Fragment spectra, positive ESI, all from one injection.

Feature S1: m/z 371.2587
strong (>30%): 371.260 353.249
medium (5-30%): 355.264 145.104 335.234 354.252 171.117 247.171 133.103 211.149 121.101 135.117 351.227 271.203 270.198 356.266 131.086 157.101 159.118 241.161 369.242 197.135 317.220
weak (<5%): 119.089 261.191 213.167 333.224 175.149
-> Ion formula C24H35O3+; adduct and structure open. Class: Steroids and steroid derivatives. May be an in-source fragment. tR 259 s.
Fragment ions: 121.101 = C9H13+ | 131.086 = C10H11+ | 133.103 = C10H13+ | 135.117 = C10H15+ | 157.101 = C12H13+ | 159.118 = C12H15+ | 171.117 = C13H15+ | 175.149 = C13H19+ | 197.135 = C15H17+ | 211.149 = C16H19+ | 213.167 = C16H21+ | 241.161 = C17H21O+ | 247.171 = C16H23O2+ | 353.249 = C24H33O2+ (loss of H2O) | 371.260 = precursor

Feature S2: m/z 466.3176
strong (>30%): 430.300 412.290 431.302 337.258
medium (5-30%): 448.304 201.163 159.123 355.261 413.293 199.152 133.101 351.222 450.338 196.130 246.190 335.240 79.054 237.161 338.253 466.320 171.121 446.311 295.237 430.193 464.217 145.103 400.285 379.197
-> Ion formula C26H44NO6+; adduct and structure open. Class: Steroids and steroid derivatives. tR 266 s.
Fragment ions: 79.054 = C6H7+ | 133.101 = C10H13+ | 145.103 = C11H13+ | 201.163 = C15H21+ | 335.240 = C24H31O+ | 400.285 = C25H38NO3+ (loss of CH6O3) | 412.290 = C26H38NO3+ (loss of 3 H2O) | 430.300 = C26H40NO4+ (loss of 2 H2O) | 448.304 = C26H42NO5+ (loss of H2O) | 466.320 = precursor
Structure candidates for C26H43NO6 [M+H]+, most likely first: glycohyocholic acid, CC(CCC(=O)NCC(=O)O)C1CCC2C3C(O)C(O)C4CC(O)CCC4(C)C3CCC12C (19%) | none of these (81%)

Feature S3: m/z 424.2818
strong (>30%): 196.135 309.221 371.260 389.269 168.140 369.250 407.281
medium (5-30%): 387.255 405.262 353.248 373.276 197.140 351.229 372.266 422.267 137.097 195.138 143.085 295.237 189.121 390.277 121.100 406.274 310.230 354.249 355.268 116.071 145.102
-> Ion C22H38N3O5+, likely [M+H]+ of C22H37N3O5; structure open. tR 288 s.
Fragment ions: 116.071 = C5H10NO2+ | 137.097 = C9H13O+ | 143.085 = C11H11+ | 145.102 = C11H13+ | 168.140 = C10H18NO+ | 195.138 = C12H19O2+ | 196.135 = C11H18NO2+ | 309.221 = C17H29N2O3+ | 310.230 = C20H28N3+ | 351.229 = C19H31N2O4+ (loss of C3H7NO) | 406.274 = C22H36N3O4+ (loss of H2O)

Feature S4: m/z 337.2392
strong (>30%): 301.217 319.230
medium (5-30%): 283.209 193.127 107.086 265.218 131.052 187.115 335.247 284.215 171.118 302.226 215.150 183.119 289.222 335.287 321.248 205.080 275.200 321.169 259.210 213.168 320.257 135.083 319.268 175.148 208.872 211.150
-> Ion formula C20H33O4+; adduct and structure open. tR 294 s.
Fragment ions: 107.086 = C8H11+ | 135.083 = C9H11O+ | 171.118 = C13H15+ | 175.148 = C13H19+ | 183.119 = C14H15+ | 259.210 = C18H27O+ (loss of C2H6O3) | 265.218 = C17H29O2+ (loss of C3H4O2) | 275.200 = C18H27O2+ (loss of C2H6O2) | 283.209 = C20H27O+ (loss of 3 H2O) | 301.217 = C20H29O2+ (loss of 2 H2O) | 319.230 = C20H31O3+ (loss of H2O)

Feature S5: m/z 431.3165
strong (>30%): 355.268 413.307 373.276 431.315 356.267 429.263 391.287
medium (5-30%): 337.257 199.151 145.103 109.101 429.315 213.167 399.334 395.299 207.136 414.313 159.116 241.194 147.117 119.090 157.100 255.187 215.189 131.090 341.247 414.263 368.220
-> Ion formula C27H43O4+; adduct and structure open. tR 298 s.
Fragment ions: 109.101 = C8H13+ | 145.103 = C11H13+ | 147.117 = C11H15+ | 199.151 = C15H19+ | 213.167 = C16H21+ | 337.257 = C24H33O+ (loss of C3H10O3) | 341.247 = C23H33O2+ (loss of C4H10O2) | 355.268 = C24H35O2+ (loss of C3H8O2) | 373.276 = C24H37O3+ (loss of C3H6O) | 391.287 = C24H39O4+ (loss of C3H4) | 395.299 = C27H39O2+ (loss of 2 H2O) | 413.307 = C27H41O3+ (loss of H2O) | 431.315 = precursor

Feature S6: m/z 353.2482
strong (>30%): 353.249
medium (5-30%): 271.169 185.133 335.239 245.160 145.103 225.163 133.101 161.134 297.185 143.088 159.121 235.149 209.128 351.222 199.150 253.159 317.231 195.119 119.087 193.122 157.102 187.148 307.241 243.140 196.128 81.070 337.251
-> Ion formula C24H33O2+; adduct and structure open. May be an in-source fragment. tR 314 s.
Fragment ions: 81.070 = C6H9+ | 119.087 = C9H11+ | 133.101 = C10H13+ | 143.088 = C11H11+ | 145.103 = C11H13+ | 157.102 = C12H13+ | 161.134 = C12H17+ | 185.133 = C14H17+ | 187.148 = C14H19+ | 193.122 = C12H17O2+ | 195.119 = C15H15+ | 199.150 = C15H19+ | 235.149 = C18H19+ | 243.140 = C16H19O2+ | 253.159 = C18H21O+ | 271.169 = C18H23O2+ (loss of C6H10) | 297.185 = C20H25O2+ (loss of C4H8) | 307.241 = C23H31+ (loss of CH2O2) | 317.231 = C24H29+ (loss of 2 H2O) | 335.239 = C24H31O+ (loss of H2O) | 353.249 = precursor

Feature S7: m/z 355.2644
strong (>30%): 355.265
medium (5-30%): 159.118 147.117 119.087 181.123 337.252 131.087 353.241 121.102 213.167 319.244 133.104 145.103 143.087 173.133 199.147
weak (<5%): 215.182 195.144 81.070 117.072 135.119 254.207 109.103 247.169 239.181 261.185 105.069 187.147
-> Ion formula C24H35O2+; adduct and structure open. Class: Steroids and steroid derivatives. May be an in-source fragment. tR 336 s.
Fragment ions: 81.070 = C6H9+ | 105.069 = C8H9+ | 109.103 = C8H13+ | 117.072 = C9H9+ | 119.087 = C9H11+ | 121.102 = C9H13+ | 131.087 = C10H11+ | 135.119 = C10H15+ | 143.087 = C11H11+ | 145.103 = C11H13+ | 147.117 = C11H15+ | 159.118 = C12H15+ | 173.133 = C13H17+ | 181.123 = C11H17O2+ | 199.147 = C15H19+ | 213.167 = C16H21+ | 215.182 = C16H23+ | 239.181 = C18H23+ | 247.169 = C16H23O2+ | 261.185 = C17H25O2+ (loss of C7H10) | 319.244 = C24H31+ (loss of 2 H2O) | 337.252 = C24H33O+ (loss of H2O) | 355.265 = precursor

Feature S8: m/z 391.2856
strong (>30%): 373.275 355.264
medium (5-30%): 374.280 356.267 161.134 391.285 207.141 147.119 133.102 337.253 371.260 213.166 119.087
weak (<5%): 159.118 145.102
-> [M+H-H2O]+ of C24H40O5. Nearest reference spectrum cholic acid, C1(O)CCC2(C)C(C1)CC(O)C1C2CC(O)C2(C)C(C(C)CCC(=O)O)CCC12; the fit is partial, so an isomer is as likely. Class: Steroids and steroid derivatives. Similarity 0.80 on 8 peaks. tR 336 s.
Fragment ions: 119.087 = C9H11+ | 133.102 = C10H13+ | 145.102 = C11H13+ | 147.119 = C11H15+ | 159.118 = C12H15+ | 161.134 = C12H17+ | 207.141 = C13H19O2+ | 213.166 = C16H21+ | 337.253 = C24H33O+ (loss of 3 H2O) | 355.264 = C24H35O2+ (loss of 2 H2O) | 373.275 = C24H37O3+ (loss of H2O) | 391.285 = precursor

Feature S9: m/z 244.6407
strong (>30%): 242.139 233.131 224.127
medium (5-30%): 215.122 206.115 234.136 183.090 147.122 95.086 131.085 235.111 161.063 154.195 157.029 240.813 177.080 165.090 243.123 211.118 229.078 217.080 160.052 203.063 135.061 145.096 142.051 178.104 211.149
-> Not annotated. tR 342 s.

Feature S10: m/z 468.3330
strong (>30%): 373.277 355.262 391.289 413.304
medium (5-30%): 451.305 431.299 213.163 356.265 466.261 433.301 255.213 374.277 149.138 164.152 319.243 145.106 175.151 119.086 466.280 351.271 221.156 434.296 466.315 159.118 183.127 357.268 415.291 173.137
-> Ion formula C26H46NO6+; adduct and structure open. tR 347 s.
Fragment ions: 119.086 = C9H11+ | 159.118 = C12H15+ | 175.151 = C13H19+ | 221.156 = C14H21O2+ | 255.213 = C19H27+ | 319.243 = C24H31+ | 351.271 = C25H35O+ | 355.262 = C24H35O2+ | 373.277 = C24H37O3+ (loss of C2H9NO3) | 391.289 = C24H39O4+ (loss of C2H7NO2) | 415.291 = C26H39O4+ (loss of 2 H2O + NH3) | 433.301 = C26H41O5+ (loss of H2O + NH3) | 434.296 = C25H40NO5+ (loss of CH6O) | 451.305 = C26H43O6+ (loss of NH3)

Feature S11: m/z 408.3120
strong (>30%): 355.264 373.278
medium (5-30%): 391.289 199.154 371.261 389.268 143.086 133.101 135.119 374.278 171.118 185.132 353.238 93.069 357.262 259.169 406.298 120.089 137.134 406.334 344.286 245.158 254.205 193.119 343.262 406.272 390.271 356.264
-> Ion formula C24H42NO4+; adduct and structure open. Class: Steroids and steroid derivatives. tR 353 s.
Fragment ions: 93.069 = C7H9+ | 133.101 = C10H13+ | 135.119 = C10H15+ | 137.134 = C10H17+ | 143.086 = C11H11+ | 171.118 = C13H15+ | 185.132 = C14H17+ | 343.262 = C23H35O2+ (loss of CH7NO2) | 355.264 = C24H35O2+ (loss of 2 H2O + NH3) | 373.278 = C24H37O3+ (loss of H2O + NH3) | 391.289 = C24H39O4+ (loss of NH3)
Structure candidates for C24H38O4 [M+NH4]+, most likely first: 3a,7k-chenodeoxy-cholic-acid, CC(CCC(=O)O)C1CCC2C3C(=O)CC4CC(O)CCC4(C)C3CCC12C (13%) | 7alpha-hydroxy-3-oxo-5beta-cholan-24-oate, CC(CCC(=O)O)C1CCC2C3C(O)CC4CC(=O)CCC4(C)C3CCC12C (12%) | none of these (75%)

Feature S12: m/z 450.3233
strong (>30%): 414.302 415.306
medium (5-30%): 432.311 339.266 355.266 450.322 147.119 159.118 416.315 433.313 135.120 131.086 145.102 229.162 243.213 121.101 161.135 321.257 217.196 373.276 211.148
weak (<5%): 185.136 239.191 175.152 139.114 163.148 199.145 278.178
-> Level 3: C26H43NO5 | [M+H]+ | Glycoursodeoxycholic acid or isomer | CC(CCC(O)=NCC(=O)O)C1CCC2C3C(O)CC4CC(O)CCC4(C)C3CCC12C Ambiguous: glycodeoxycholic acid (CC(CCC(=O)NCC(=O)O)C1CCC2C3CCC4CC(O)CCC4(C)C3CC(O)C12C) fits too. Class: Lipids and lipid-like molecules / Steroids and steroid derivatives. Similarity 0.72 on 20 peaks. tR 354 s.
Fragment ions: 121.101 = C9H13+ | 161.135 = C12H17+ | 163.148 = C12H19+ | 211.148 = C16H19+ | 217.196 = C16H25+ | 229.162 = C16H21O+ | 321.257 = C24H33+ | 414.302 = C26H40NO3+ (loss of 2 H2O) | 432.311 = C26H42NO4+ (loss of H2O) | 450.322 = precursor

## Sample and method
Source: Mus musculus
Mass spectrometer: maXis
Preparation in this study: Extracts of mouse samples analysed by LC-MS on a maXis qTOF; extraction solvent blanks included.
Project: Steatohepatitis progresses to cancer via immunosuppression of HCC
